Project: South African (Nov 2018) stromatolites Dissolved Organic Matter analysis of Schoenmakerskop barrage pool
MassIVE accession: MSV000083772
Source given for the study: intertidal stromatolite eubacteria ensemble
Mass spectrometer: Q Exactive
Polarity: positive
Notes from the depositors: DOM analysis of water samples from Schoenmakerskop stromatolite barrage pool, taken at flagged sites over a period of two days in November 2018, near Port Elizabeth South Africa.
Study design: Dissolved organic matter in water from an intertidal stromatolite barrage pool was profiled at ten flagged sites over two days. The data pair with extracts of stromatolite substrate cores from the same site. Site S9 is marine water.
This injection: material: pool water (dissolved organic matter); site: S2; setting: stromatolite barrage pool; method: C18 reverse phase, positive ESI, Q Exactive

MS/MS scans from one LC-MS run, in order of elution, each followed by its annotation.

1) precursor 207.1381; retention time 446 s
ABUNDANT (40-100%): 151.0754 [C9H11O2+]; 207.1380 [precursor]
LESS ABUNDANT (10-40%): 95.0492 [C6H7O+]; 109.0648 [C7H9O+]; 111.0804 [C7H11O+]; 165.1274 [C11H17O+]; 189.1273 [C13H17O+]
LOW ABUNDANCE (0-10%): 105.0699 [C8H9+]; 107.0855 [C8H11+]; 119.0855 [C9H11+]; 121.1012; 123.0804 [C8H11O+]; 123.1168; 137.0597; 147.0805; 147.1168 [C11H15+]; 149.0962 [C10H13O+]; 161.1326; 165.0910; 171.1168; 179.1429; 189.0913
Best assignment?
Composition C13H19O2+; not identified further.

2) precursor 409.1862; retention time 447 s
ABUNDANT (40-100%): 133.1012 [C10H13+]; 161.1326 [C12H17+]; 205.1225 [C13H17O2+]; 233.1172 [C14H17O3+]
LESS ABUNDANT (10-40%): 99.0439 [C5H7O2+]; 107.0855 [C8H11+]; 119.0855 [C9H11+]; 121.1012; 137.0961 [C9H13O+]; 149.0962 [C10H13O+]; 159.1169 [C12H15+]; 169.0496 [C8H9O4+]; 171.1167 [C13H15+]; 177.0912 [C11H13O2+]; 177.1271 [C12H17O+]; 187.1117 [C13H15O+]; 189.1273 [C13H17O+]; 205.1584 [C14H21O+]; 215.1068 [C14H15O2+]; 251.1270 [C14H19O4+]; 349.1655; 391.1752 [C21H27O7+]
What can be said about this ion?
Likely formula C21H28O8 ([M+H]+, ion C21H29O8+).

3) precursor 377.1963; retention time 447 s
ABUNDANT (40-100%): 359.1859 [C21H27O5+]; 377.1953 [precursor]
LESS ABUNDANT (10-40%): 93.0699 [C7H9+]; 95.0856 [C7H11+]; 107.0855 [C8H11+]; 109.0649 [C7H9O+]; 119.0856 [C9H11+]; 121.1013; 123.0804 [C8H11O+]; 133.1013 [C10H13+]; 145.1013 [C11H13+]; 149.0961 [C10H13O+]; 159.1168 [C12H15+]; 217.1222 [C14H17O2+]; 247.1328 [C15H19O3+]; 299.1647 [C19H23O3+]; 303.0508; 313.1802 [C20H25O3+]; 331.1536 [C19H23O5+]; 331.1913; 341.1750 [C21H25O4+]; 359.1475
Identity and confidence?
Likely formula C21H28O6 ([M+H]+, ion C21H29O6+).

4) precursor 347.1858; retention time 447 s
ABUNDANT (40-100%): 329.1748 [C20H25O4+]; 347.1847 [precursor]
LESS ABUNDANT (10-40%): 95.0856 [C7H11+]; 107.0856 [C8H11+]; 119.0856 [C9H11+]; 123.0805 [C8H11O+]; 133.1011 [C10H13+]; 157.1012 [C12H13+]; 171.1169 [C13H15+]; 199.1115 [C14H15O+]; 213.1274 [C15H17O+]; 227.1424 [C16H19O+]; 241.1226 [C16H17O2+]; 241.1588 [C17H21O+]; 255.1745 [C18H23O+]; 269.1536 [C18H21O2+]; 283.1693 [C19H23O2+]; 287.1649 [C18H23O3+]; 301.1441 [C18H21O4+]; 301.1801 [C19H25O3+]; 311.1646 [C20H23O3+]; 329.1394
Annotation?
Composition C20H27O5+; not identified further.

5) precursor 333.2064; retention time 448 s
ABUNDANT (40-100%): 187.1117 [C13H15O+]; 269.1901 [C19H25O+]; 283.1077; 333.2063 [precursor]
LESS ABUNDANT (10-40%): 95.0857 [C7H11+]; 107.0855 [C8H11+]; 109.1012 [C8H13+]; 135.0803 [C9H11O+]; 145.1010 [C11H13+]; 159.1169 [C12H15+]; 175.1118 [C12H15O+]; 199.1117 [C14H15O+]; 203.1065 [C13H15O2+]; 213.1275 [C15H17O+]; 227.1428 [C16H19O+]; 233.1171 [C14H17O3+]; 269.1547; 287.1643 [C18H23O3+]; 287.2006 [C19H27O2+]; 297.1852 [C20H25O2+]; 315.1595; 315.1959 [C20H27O3+]
What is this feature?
Likely formula C20H28O4 ([M+H]+, ion C20H29O4+).

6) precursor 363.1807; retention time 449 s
ABUNDANT (40-100%): 283.1690 [C19H23O2+]; 299.1643 [C19H23O3+]; 317.1749 [C19H25O4+]; 327.1595 [C20H23O4+]; 345.1698 [C20H25O5+]; 363.1789 [precursor]
LESS ABUNDANT (10-40%): 81.0701 [C6H9+]; 95.0856 [C7H11+]; 107.0856 [C8H11+]; 109.0648 [C7H9O+]; 121.1012; 123.0804 [C8H11O+]; 133.1013 [C10H13+]; 145.1012 [C11H13+]; 159.1168 [C12H15+]; 161.0962 [C11H13O+]; 171.1165 [C13H15+]; 255.1738 [C18H23O+]; 257.1536 [C17H21O2+]; 271.1695 [C18H23O2+]; 299.2031; 345.2067
What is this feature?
Likely formula C20H26O6 ([M+H]+, ion C20H27O6+).

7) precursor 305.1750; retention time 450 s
ABUNDANT (40-100%): 287.1642 [C18H23O3+]; 305.1744 [precursor]
LESS ABUNDANT (10-40%): 93.0699 [C7H9+]; 95.0855 [C7H11+]; 107.0856 [C8H11+]; 109.0648 [C7H9O+]; 109.1012 [C8H13+]; 111.0804; 119.0856 [C9H11+]; 135.0804 [C9H11O+]; 145.1012 [C11H13+]; 151.0754 [C9H11O2+]; 159.1169 [C12H15+]; 189.1274 [C13H17O+]; 201.1273 [C14H17O+]; 203.1063 [C13H15O2+]; 227.1431 [C16H19O+]; 241.1589 [C17H21O+]; 245.1534 [C16H21O2+]; 259.1692 [C17H23O2+]; 269.1534 [C18H21O2+]; 287.1284
Best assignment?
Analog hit: parthenolide | C=C1C(=O)OC2C1CCC(C)=CCCC1(C)OC21 | [M+H]+ | delta +56.0262 | +C3H4O. (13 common, 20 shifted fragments) So [M+H]+ of C18H24O4. The formula is firmer than the structure.

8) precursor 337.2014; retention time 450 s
ABUNDANT (40-100%): 235.1330 [C14H19O3+]; 337.2012 [precursor]
LESS ABUNDANT (10-40%): 97.0285 [C5H5O2+]; 151.0754 [C9H11O2+]; 189.1274 [C13H17O+]; 207.1380 [C13H19O2+]
LOW ABUNDANCE (0-10%): 95.0855; 107.0855; 109.0648; 119.0855; 123.0804 [C8H11O+]; 129.0546 [C6H9O3+]; 133.1012 [C10H13+]; 149.0961; 161.0961 [C11H13O+]; 175.1116 [C12H15O+]; 179.0702 [C10H11O3+]; 191.1430 [C13H19O+]; 217.1225 [C14H17O2+]; 305.1749 [C18H25O4+]; 319.1903 [C19H27O4+]; 319.2277
What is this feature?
Likely formula C19H28O5 ([M+H]+, ion C19H29O5+).

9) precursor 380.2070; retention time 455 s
ABUNDANT (40-100%): 243.1382 [C16H19O2+]; 299.1645 [C19H23O3+]; 303.1588 [C18H23O4+]; 317.1744 [C19H25O4+]; 345.1708; 363.1807 [C20H27O6+]
LESS ABUNDANT (10-40%): 95.0856 [C7H11+]; 101.0598 [C5H9O2+]; 107.0856 [C8H11+]; 119.0856 [C9H11+]; 133.1012 [C10H13+]; 197.1324 [C15H17+]; 215.1429 [C15H19O+]; 257.1540 [C17H21O2+]; 261.1486 [C16H21O3+]; 271.1703; 281.1542 [C19H21O2+]; 285.1486 [C18H21O3+]; 327.1603; 334.1520; 345.2073; 363.1425
Best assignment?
Likely formula C20H26O6 ([M+NH4]+, ion C20H30NO6+).

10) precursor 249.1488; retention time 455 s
ABUNDANT (40-100%): 249.1486 [precursor]
LESS ABUNDANT (10-40%): 194.0938 [C11H14O3+•]; 207.1016 [C12H15O3+]; 217.1223 [C14H17O2+]
LOW ABUNDANCE (0-10%): 119.0855 [C9H11+]; 123.0441 [C7H7O2+]; 137.0597 [C8H9O2+]; 145.1012 [C11H13+]; 147.0805 [C10H11O+]; 161.0598 [C10H9O2+]; 161.0962 [C11H13O+]; 171.1169 [C13H15+]; 175.0753 [C11H11O2+]; 175.1117 [C12H15O+]; 189.0901 [C12H13O2+]; 189.1274 [C13H17O+]; 203.0704; 203.1063 [C13H15O2+]; 203.1431 [C14H19O+]; 221.1171 [C13H17O3+]; 231.1377 [C15H19O2+]; 234.1250 [C14H18O3+•]
Which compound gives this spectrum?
Composition C15H21O3+; not identified further.

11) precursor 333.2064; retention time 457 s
ABUNDANT (40-100%): 203.1430 [C14H19O+]; 315.1589; 315.1957 [C20H27O3+]; 333.2063 [precursor]
LESS ABUNDANT (10-40%): 81.0700 [C6H9+]; 95.0855 [C7H11+]; 107.0854 [C8H11+]; 109.0648 [C7H9O+]; 109.1012 [C8H13+]; 115.0754 [C6H11O2+]; 119.0855 [C9H11+]; 123.0803 [C8H11O+]; 133.1013 [C10H13+]; 135.0802 [C9H11O+]; 145.1012 [C11H13+]; 159.1167 [C12H15+]; 161.0963 [C11H13O+]; 176.0704; 269.1536 [C18H21O2+]; 287.1643 [C18H23O3+]; 297.1484; 297.1849 [C20H25O2+]
Annotation?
Composition C20H29O4+; not identified further.

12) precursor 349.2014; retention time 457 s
ABUNDANT (40-100%): 87.0441 [C4H7O2+]; 101.0597 [C5H9O2+]; 107.0855 [C8H11+]; 109.1012 [C8H13+]; 135.0804 [C9H11O+]; 313.1798 [C20H25O3+]; 331.1906 [C20H27O4+]; 349.1997 [precursor]
LESS ABUNDANT (10-40%): 93.0699 [C7H9+]; 95.0856 [C7H11+]; 119.0855 [C9H11+]; 145.1012 [C11H13+]; 153.0909 [C9H13O2+]; 159.1170 [C12H15+]; 171.1168 [C13H15+]; 173.1172 [C9H17O3+]; 191.1432 [C13H19O+]; 195.1015 [C11H15O3+]; 257.1904 [C18H25O+]; 285.1848 [C19H25O2+]; 303.1953 [C19H27O3+]; 331.1535
Which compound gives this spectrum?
Likely formula C20H28O5 ([M+H]+, ion C20H29O5+).

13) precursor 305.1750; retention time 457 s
ABUNDANT (40-100%): 305.1751 [precursor]
LESS ABUNDANT (10-40%): 95.0856 [C7H11+]; 107.0855 [C8H11+]; 109.0648 [C7H9O+]; 109.1012 [C8H13+]; 111.0806 [C7H11O+]; 119.0857 [C9H11+]; 151.0753 [C9H11O2+]; 159.1171 [C12H15+]; 161.0962 [C11H13O+]; 165.0911 [C10H13O2+]; 189.1274 [C13H17O+]; 193.0859 [C11H13O3+]; 227.1431 [C16H19O+]; 245.0805; 245.1535 [C16H21O2+]; 259.1692 [C17H23O2+]; 263.1644 [C16H23O3+]; 269.1534 [C18H21O2+]; 287.1642 [C18H23O3+]
LOW ABUNDANCE (0-10%): 157.1013 [C12H13+]; 241.1592 [C17H21O+]
Which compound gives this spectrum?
Composition C18H25O4+; not identified further.

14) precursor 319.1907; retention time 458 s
ABUNDANT (40-100%): 109.0648 [C7H9O+]; 109.1013 [C8H13+]; 165.1274 [C11H17O+]; 273.1849 [C18H25O2+]; 301.1801 [C19H25O3+]; 319.1904 [precursor]
LESS ABUNDANT (10-40%): 81.0701 [C6H9+]; 93.0700 [C7H9+]; 95.0856 [C7H11+]; 107.0855 [C8H11+]; 119.0855 [C9H11+]; 121.1013; 133.1012 [C10H13+]; 135.0805 [C9H11O+]; 145.1012 [C11H13+]; 155.0704 [C8H11O3+]; 157.1011 [C12H13+]; 171.1166 [C13H15+]; 179.0703 [C10H11O3+]; 229.1588 [C16H21O+]; 273.1491 [C17H21O3+]; 301.1433
Identity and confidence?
Composition C19H27O4+; not identified further.

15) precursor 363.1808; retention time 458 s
ABUNDANT (40-100%): 299.1643 [C19H23O3+]; 317.1750 [C19H25O4+]; 345.1699 [C20H25O5+]; 363.1788 [precursor]
LESS ABUNDANT (10-40%): 81.0700 [C6H9+]; 93.0700 [C7H9+]; 95.0856 [C7H11+]; 107.0857 [C8H11+]; 109.0649 [C7H9O+]; 119.0857 [C9H11+]; 121.1011; 133.1011 [C10H13+]; 135.0804 [C9H11O+]; 145.1012 [C11H13+]; 157.1013 [C12H13+]; 159.1167 [C12H15+]; 257.1536 [C17H21O2+]; 271.1697 [C18H23O2+]; 285.1484 [C18H21O3+]; 303.1590 [C18H23O4+]; 327.1587 [C20H23O4+]; 345.2068
Annotation?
Composition C20H27O6+; not identified further.

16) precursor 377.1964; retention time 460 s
ABUNDANT (40-100%): 359.1855 [C21H27O5+]; 377.1953 [precursor]
LESS ABUNDANT (10-40%): 81.0701 [C6H9+]; 95.0856 [C7H11+]; 105.0699 [C8H9+]; 107.0855 [C8H11+]; 109.0649 [C7H9O+]; 109.1012 [C8H13+]; 119.0856 [C9H11+]; 121.1011; 123.0804 [C8H11O+]; 133.1012 [C10H13+]; 145.1012 [C11H13+]; 149.0963 [C10H13O+]; 171.1171 [C13H15+]; 205.1220 [C13H17O2+]; 277.1425 [C16H21O4+]; 299.1643 [C19H23O3+]; 313.1802 [C20H25O3+]; 331.1907 [C20H27O4+]; 335.1854 [C19H27O5+]; 341.1749 [C21H25O4+]
Annotation?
Likely formula C21H28O6 ([M+H]+, ion C21H29O6+).

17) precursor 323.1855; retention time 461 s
ABUNDANT (40-100%): 95.0856 [C7H11+]; 99.0442 [C5H7O2+]; 107.0856 [C8H11+]; 109.0648 [C7H9O+]; 109.1012 [C8H13+]; 119.0856 [C9H11+]; 133.1012 [C10H13+]; 259.1693 [C17H23O2+]; 287.1642 [C18H23O3+]; 305.1750 [C18H25O4+]; 323.1838 [precursor]
LESS ABUNDANT (10-40%): 75.0443 [C3H7O2+]; 81.0700 [C6H9+]; 93.0700 [C7H9+]; 121.1012; 123.0805 [C8H11O+]; 145.1013 [C11H13+]; 149.0962 [C10H13O+]; 159.1168 [C12H15+]; 161.0963 [C11H13O+]; 175.1122 [C12H15O+]; 277.1808
Annotation?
Likely formula C18H26O5 ([M+H]+, ion C18H27O5+).

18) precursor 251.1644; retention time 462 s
ABUNDANT (40-100%): 233.1535 [C15H21O2+]; 251.1636 [precursor]
LESS ABUNDANT (10-40%): 85.0649 [C5H9O+]; 93.0699 [C7H9+]; 95.0856 [C7H11+]; 105.0699 [C8H9+]; 107.0856 [C8H11+]; 119.0855 [C9H11+]; 121.1012; 145.1012 [C11H13+]; 147.1168 [C11H15+]; 159.1170 [C12H15+]; 173.1326 [C13H17+]; 175.1119 [C12H15O+]; 177.1273 [C12H17O+]; 187.1482 [C14H19+]; 191.1064 [C12H15O2+]; 191.1431 [C13H19O+]; 205.1226 [C13H17O2+]; 205.1587 [C14H21O+]; 215.1431 [C15H19O+]; 233.1177
Identity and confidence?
Likely formula C15H22O3 ([M+H]+, ion C15H23O3+).

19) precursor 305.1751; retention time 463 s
ABUNDANT (40-100%): 305.1742 [precursor]
LESS ABUNDANT (10-40%): 95.0856 [C7H11+]; 107.0856 [C8H11+]; 109.0649 [C7H9O+]; 121.1012; 161.0962 [C11H13O+]; 245.1533 [C16H21O2+]; 259.1692 [C17H23O2+]; 287.1639 [C18H23O3+]
LOW ABUNDANCE (0-10%): 81.0702 [C6H9+]; 93.0699 [C7H9+]; 95.0491 [C6H7O+]; 119.0857 [C9H11+]; 133.1011 [C10H13+]; 135.0807 [C9H11O+]; 145.1012 [C11H13+]; 157.1013 [C12H13+]; 159.1169 [C12H15+]; 171.1171 [C13H15+]; 227.1432 [C16H19O+]; 269.1534 [C18H21O2+]; 287.1287
What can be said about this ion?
Composition C18H25O4+; not identified further.

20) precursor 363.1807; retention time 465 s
ABUNDANT (40-100%): 299.1643 [C19H23O3+]; 317.1749 [C19H25O4+]; 345.1702 [C20H25O5+]; 363.1789 [precursor]
LESS ABUNDANT (10-40%): 81.0701 [C6H9+]; 93.0701 [C7H9+]; 95.0855 [C7H11+]; 107.0855 [C8H11+]; 109.0648 [C7H9O+]; 109.1012 [C8H13+]; 119.0855 [C9H11+]; 121.1012; 123.0804 [C8H11O+]; 133.1012 [C10H13+]; 135.0804 [C9H11O+]; 145.1013 [C11H13+]; 157.1012 [C12H13+]; 161.0963 [C11H13O+]; 175.1118 [C12H15O+]; 257.1539 [C17H21O2+]; 285.1485 [C18H21O3+]; 327.1586 [C20H23O4+]
Annotation?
Likely formula C20H26O6 ([M+H]+, ion C20H27O6+).
